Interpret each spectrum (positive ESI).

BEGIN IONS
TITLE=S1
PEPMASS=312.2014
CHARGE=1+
59.049 5 C3H7O+
87.044 100 C4H7O2+
89.060 17 C4H9O2+
95.049 4 C6H7O+
101.060 4
107.070 4
117.054 70 C5H9O3+ (C8H21NO4 lost)
118.058 5
124.076 4
131.070 14 C6H11O3+ (C7H19NO4 lost)
133.085 11 C6H13O3+ (C7H17NO4 lost)
138.091 4
164.107 4 C10H14NO+ (C3H16O6 lost)
165.091 4
166.087 4 C9H12NO2+ (C4H18O5 lost)
175.096 12
206.082 5
206.118 4
212.127 11 C11H18NO3+ (C2H12O4 lost)
220.098 6
222.113 4
234.113 8
248.095 6
248.130 8
252.125 6
262.109 5
266.104 8
266.139 15
276.125 7
280.097 8
280.119 7
283.080 5
284.134 4
294.096 12
294.132 12
294.206 8
END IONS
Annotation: Likely formula C13H26O7 ([M+NH4]+, ion C13H30NO7+). (p = 0.95). Eluted at 4.5 min.
Possible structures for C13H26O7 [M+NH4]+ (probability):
- COCCOCCOCCOCCOCCC(=O)OC (0.28)
- something else (0.72)

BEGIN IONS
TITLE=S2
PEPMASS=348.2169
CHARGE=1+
119.086 1
122.060 1
124.112 3 C8H14N+
171.117 1
228.065 1
228.102 1
242.118 1
256.097 1
270.114 1
270.184 1
274.107 1
284.129 1
288.087 1
288.124 1
298.180 1
302.140 1
302.175 1
304.229 2
312.122 1
316.122 2
316.191 40 C19H26NO3+ (CH4O lost)
320.151 1
330.099 1
330.135 1
330.173 1
330.206 2 C20H28NO3+ (H2O lost)
348.217 100 precursor
END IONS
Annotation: Ion formula C20H30NO4+; adduct and structure open. (p = 0.99). Eluted at 6.6 min.

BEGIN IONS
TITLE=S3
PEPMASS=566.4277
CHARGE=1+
96.081 11 C6H10N+
113.107 3
114.091 53 C6H12NO+
119.878 1
192.832 1
208.181 5 C12H22N3+
209.165 75 C12H21N2O+
210.149 5 C12H20NO2+
210.168 5
226.192 27 C12H24N3O+
227.176 11 C12H23N2O2+
228.159 47 C12H22NO3+
229.161 4
243.949 1
245.185 3
248.814 1
321.266 11 C20H35NO2+•
322.249 100 C18H32N3O2+
323.258 5 C20H35O3+
339.276 32 C18H35N4O2+
340.258 9
341.243 35 C18H33N2O4+
342.245 1
434.351 5
435.282 2
435.333 61 C24H43N4O3+ (C6H13NO2 lost)
436.335 7
452.359 12 C24H46N5O3+ (C6H10O2 lost)
453.344 18 C24H45N4O4+ (C6H11NO lost)
454.341 1
477.684 1
509.255 5
521.046 1
548.417 49 C30H54N5O4+ (H2O lost)
549.417 5
566.428 70 precursor
END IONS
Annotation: Tentative composition C30H56N5O5+. (p = 0.64). Eluted at 7.7 min.
Possible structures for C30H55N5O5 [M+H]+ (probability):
- O=C1CCCCCNC(=O)CCCCCNC(=O)CCCCCNC(=O)CCCCCNC(=O)CCCCCN1 (0.11)
- N#CCCCCCNC(=O)CCCCCNC(=O)CCCCCNC(=O)CCCCCNC(=O)CCCCCO (in silico) (0.07)
- something else (0.82)

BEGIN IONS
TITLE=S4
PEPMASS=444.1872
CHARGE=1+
79.054 1
89.059 2
91.054 3
93.069 2
95.085 2
109.064 1
119.085 3
124.075 1
133.100 1
136.112 2
145.100 2
159.116 2
161.095 1
169.101 1
171.116 1
183.116 1
211.146 1
349.127 1
352.229 1
388.203 14
390.201 15
426.177 100 C27H22F2N3+ (H2O lost)
444.192 3 precursor
END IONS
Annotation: Formula only (level 4): C27H23F2N3O, [M+H]+. Eluted at 8.6 min.

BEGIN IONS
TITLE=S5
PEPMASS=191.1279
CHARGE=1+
59.049 17 C3H7O+ (C6H12O3 lost)
103.039 25 C4H7O3+ (C5H12O lost)
117.055 100 C5H9O3+ (C4H10O lost)
131.085 6
135.065 3
135.081 4
145.101 7
149.096 4
159.081 3
163.075 5
163.112 3
173.096 3
189.070 4
END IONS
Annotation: Likely formula C9H18O4 ([M+H]+, ion C9H19O4+). (p = 0.95). Eluted at 10.2 min.

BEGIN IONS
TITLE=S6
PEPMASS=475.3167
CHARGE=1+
95.085 7 C7H11+
98.096 2 C6H12N+
107.085 3 C8H11+
110.096 5 C7H12N+
119.085 2 C9H11+
123.080 3 C8H11O+
124.112 2 C8H14N+
133.101 2 C10H13+
135.080 2 C9H11O+
140.107 3 C8H14NO+
142.086 3 C7H12NO2+
149.096 2 C10H13O+
154.123 2 C9H16NO+
161.096 2 C11H13O+
162.127 2
165.091 2 C10H13O2+
166.122 2 C10H16NO+
180.102 5 C10H14NO2+
189.128 3 C13H17O+
197.129 3 C10H17N2O2+
229.158 6 C16H21O+
247.169 9 C16H23O2+
258.185 2 C17H24NO+
276.196 21 C17H26NO2+ (C10H17NO3 lost)
295.201 4
309.217 8 C17H29N2O3+ (C10H14O2 lost)
323.234 3 C18H31N2O3+ (C9H12O2 lost)
352.206 2
393.292 2
411.299 2 C26H39N2O2+ (CH2O2 + H2O lost)
429.313 2
439.296 4 C27H39N2O3+ (2 H2O lost)
447.322 3 C26H43N2O4+ (CO lost)
457.219 2
457.306 29 C27H41N2O4+ (H2O lost)
475.317 100 precursor
END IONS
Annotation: Ion formula C27H43N2O5+; adduct and structure open. (p = 0.96). Eluted at 10.4 min.

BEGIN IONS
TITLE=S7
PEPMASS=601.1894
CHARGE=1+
78.062 11
79.006 9
136.112 10
150.065 9
193.049 36 C10H9O4+
277.069 53
295.118 28 C15H19O6+
329.731 12
347.110 77 C16H20NaO7+
365.122 29 C18H21O8+
513.137 100 C24H26NaO11+ (C4H8O2 lost)
514.150 22
551.023 9
556.896 10
END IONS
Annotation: Likely formula C28H34O13 ([M+Na]+, ion C28H34NaO13+). (p = 0.90). Eluted at 12.1 min.
Possible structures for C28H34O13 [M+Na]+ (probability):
- O=C(OCCOCCO)c1ccccc1C(=O)OCCOCCOC(=O)c1ccccc1C(=O)OCCOCCO (0.28)
- O=C(OCCOCCO)c1ccc(C(=O)OCCOCCOC(=O)c2ccc(C(=O)OCCOCCO)cc2)cc1 (in silico) (0.13)
- something else (0.59)

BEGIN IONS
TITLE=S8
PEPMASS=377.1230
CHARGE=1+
69.070 7 C5H9+
99.008 1
143.034 3 C6H7O4+
149.023 59 C8H5O3+
150.027 1
167.034 2
175.039 2
193.050 50 C10H9O4+ (C9H12O4 lost)
194.053 1
217.085 1
235.096 3 C13H15O4+ (C6H6O4 lost)
247.024 1
261.111 1
303.159 2
309.060 2
345.168 1
377.123 100 precursor
END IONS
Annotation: Tentative composition C19H21O8+. (p = 0.75). Eluted at 13.1 min.

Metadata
Source given for the study: environmental samples
Instrument: Q Exactive
Preparation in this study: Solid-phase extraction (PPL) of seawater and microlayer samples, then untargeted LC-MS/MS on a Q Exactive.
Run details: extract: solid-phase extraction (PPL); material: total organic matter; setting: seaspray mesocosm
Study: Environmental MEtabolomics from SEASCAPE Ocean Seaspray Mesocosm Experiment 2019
